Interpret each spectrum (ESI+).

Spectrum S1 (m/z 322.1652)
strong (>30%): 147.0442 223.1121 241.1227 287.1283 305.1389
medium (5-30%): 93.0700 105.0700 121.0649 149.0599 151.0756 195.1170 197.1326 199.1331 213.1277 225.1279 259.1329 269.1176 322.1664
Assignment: Ion formula C17H24NO5+; adduct and structure open. Elutes at 6.1 min.
Peaks: 322.1664 C17H24NO5+ precursor | 305.1389 C17H21O5+ (loss of NH3) | 287.1283 C17H19O4+ (loss of H2O + NH3) | 269.1176 C17H17O3+ (loss of 2 H2O + NH3) | 259.1329 C16H19O3+ (loss of CH5NO2) | 241.1227 C16H17O2+ (loss of CH7NO3) | 225.1279 C16H17O+ (loss of CH7NO4) | 223.1121 C16H15O+ (loss of CH9NO4) | 213.1277 C15H17O+ | 199.1331 C11H19O3+ | 197.1326 C15H17+ | 195.1170 C15H15+ | 151.0756 C9H11O2+ | 149.0599 C9H9O2+ | 147.0442 C9H7O2+ | 121.0649 C8H9O+ | 105.0700 C8H9+ | 93.0700 C7H9+

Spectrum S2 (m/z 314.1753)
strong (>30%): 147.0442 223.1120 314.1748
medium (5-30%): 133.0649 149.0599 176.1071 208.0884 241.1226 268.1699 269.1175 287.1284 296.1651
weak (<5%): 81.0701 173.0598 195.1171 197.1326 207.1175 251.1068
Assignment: Ion formula C19H24NO3+; adduct and structure open. Elutes at 8.9 min.
Peaks: 314.1748 C19H24NO3+ precursor | 296.1651 C19H22NO2+ (loss of H2O) | 269.1175 C17H17O3+ (loss of C2H7N) | 268.1699 C18H22NO+ (loss of CH2O2) | 241.1226 C16H17O2+ (loss of C3H7NO) | 223.1120 C16H15O+ (loss of C3H9NO2) | 208.0884 C15H12O+• | 195.1171 C15H15+ | 176.1071 C11H14NO+ | 173.0598 C11H9O2+ | 149.0599 C9H9O2+ | 147.0442 C9H7O2+ | 133.0649 C9H9O+

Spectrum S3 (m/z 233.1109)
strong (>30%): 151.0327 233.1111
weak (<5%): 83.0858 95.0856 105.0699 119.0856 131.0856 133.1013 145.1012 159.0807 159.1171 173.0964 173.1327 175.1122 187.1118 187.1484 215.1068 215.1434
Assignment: Likely formula C13H16N2S ([M+H]+, ion C13H17N2S+). Elutes at 7.2 min.
Structure candidates for C13H16N2S [M+H]+, most likely first: N-Cyclohexyl-1,3-benzothiazol-2-amine, c1ccc2sc(NC3CCCCC3)nc2c1 (0.31) | other (0.69)
Peaks: 233.1111 C13H17N2S+ precursor | 173.1327 C13H17+ (loss of N2S) | 159.1171 C12H15+ (loss of CH2N2S) | 151.0327 C7H7N2S+ (loss of C6H10) | 145.1012 C11H13+ (loss of C2H4N2S) | 83.0858 C6H11+

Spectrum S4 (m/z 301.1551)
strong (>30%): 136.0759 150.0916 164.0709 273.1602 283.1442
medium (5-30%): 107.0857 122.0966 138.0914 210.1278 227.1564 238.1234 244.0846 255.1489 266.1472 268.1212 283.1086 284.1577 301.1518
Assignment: Tentative composition C17H21N2O3+. Elutes at 6.7 min.
Peaks: 301.1518 C17H21N2O3+ precursor | 283.1442 C17H19N2O2+ (loss of H2O) | 273.1602 C16H21N2O2+ (loss of CO) | 268.1212 C16H16N2O2+• | 255.1489 C16H19N2O+ (loss of CH2O2) | 244.0846 C13H12N2O3+• | 238.1234 C16H16NO+ (loss of CH5NO2) | 210.1278 C15H16N+ (loss of C2H5NO3) | 164.0709 C9H10NO2+ | 150.0916 C9H12NO+ | 138.0914 C8H12NO+ | 136.0759 C8H10NO+ | 122.0966 C8H12N+ | 107.0857 C8H11+

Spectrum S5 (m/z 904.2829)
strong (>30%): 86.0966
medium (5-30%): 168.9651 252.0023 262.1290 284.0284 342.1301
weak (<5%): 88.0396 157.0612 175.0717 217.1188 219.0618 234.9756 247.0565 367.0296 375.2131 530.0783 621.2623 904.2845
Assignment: No annotation. Elutes at 6.8 min.

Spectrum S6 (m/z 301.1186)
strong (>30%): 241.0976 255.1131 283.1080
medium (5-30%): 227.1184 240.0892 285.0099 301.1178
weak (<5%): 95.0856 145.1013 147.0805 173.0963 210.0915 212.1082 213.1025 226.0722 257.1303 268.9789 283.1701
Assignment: Ion formula C16H17N2O4+; adduct and structure open. Elutes at 6.1 min.
Peaks: 301.1178 C16H17N2O4+ precursor | 283.1080 C16H15N2O3+ (loss of H2O) | 255.1131 C15H15N2O2+ (loss of CH2O2) | 241.0976 C14H13N2O2+ (loss of C2H4O2) | 227.1184 C14H15N2O+ (loss of C2H2O3)

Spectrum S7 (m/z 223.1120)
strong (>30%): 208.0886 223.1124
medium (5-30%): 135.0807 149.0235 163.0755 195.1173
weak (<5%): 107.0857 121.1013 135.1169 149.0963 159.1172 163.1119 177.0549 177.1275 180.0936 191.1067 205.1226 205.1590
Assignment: Ion formula C16H15O+; adduct and structure open. Elutes at 9.0 min.
Peaks: 223.1124 C16H15O+ precursor | 208.0886 C15H12O+• | 195.1173 C15H15+ (loss of CO) | 180.0936 C14H12+• | 135.0807 C9H11O+ (loss of C7H4) | 107.0857 C8H11+

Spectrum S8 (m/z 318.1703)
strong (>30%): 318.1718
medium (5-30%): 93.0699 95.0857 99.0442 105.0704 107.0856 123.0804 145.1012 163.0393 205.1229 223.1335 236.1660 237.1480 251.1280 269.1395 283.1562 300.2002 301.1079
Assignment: Ion formula C18H24NO4+; adduct and structure open. Elutes at 7.3 min.
Peaks: 318.1718 C18H24NO4+ precursor | 283.1562 C18H21NO2+• | 251.1280 C14H19O4+ (loss of C4H5N) | 237.1480 C14H21O3+ (loss of C4H3NO) | 223.1335 C13H19O3+ (loss of C5H5NO) | 205.1229 C13H17O2+ | 163.0393 C9H7O3+ | 145.1012 C11H13+ | 123.0804 C8H11O+ | 107.0856 C8H11+ | 105.0704 C8H9+ | 99.0442 C5H7O2+ | 95.0857 C7H11+ | 93.0699 C7H9+

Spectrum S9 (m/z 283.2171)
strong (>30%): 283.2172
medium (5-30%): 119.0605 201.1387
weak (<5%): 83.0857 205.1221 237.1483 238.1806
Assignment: Likely formula C19H26N2 ([M+H]+, ion C19H27N2+). Elutes at 7.5 min.
Structure candidates for C19H27N2 [M]+, most likely first: 1,3-dicyclohexylbenzimidazol-3-ium, c1ccc2c(c1)n(C1CCCCC1)c[n+]2C1CCCCC1 (0.15) | other (0.85)
Peaks: 283.2172 C19H27N2+ precursor | 201.1387 C13H17N2+ (loss of C6H10) | 119.0605 C7H7N2+ | 83.0857 C6H11+

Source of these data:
Source given for the study: environmental samples
Instrument: Q Exactive
Study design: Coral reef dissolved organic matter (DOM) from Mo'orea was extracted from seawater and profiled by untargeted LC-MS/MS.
Method: Q Exactive LC-MS/MS, PPL extract
Material: seawater DOM (PPL extract)
Setting: coral reef, Mo'orea
Dataset: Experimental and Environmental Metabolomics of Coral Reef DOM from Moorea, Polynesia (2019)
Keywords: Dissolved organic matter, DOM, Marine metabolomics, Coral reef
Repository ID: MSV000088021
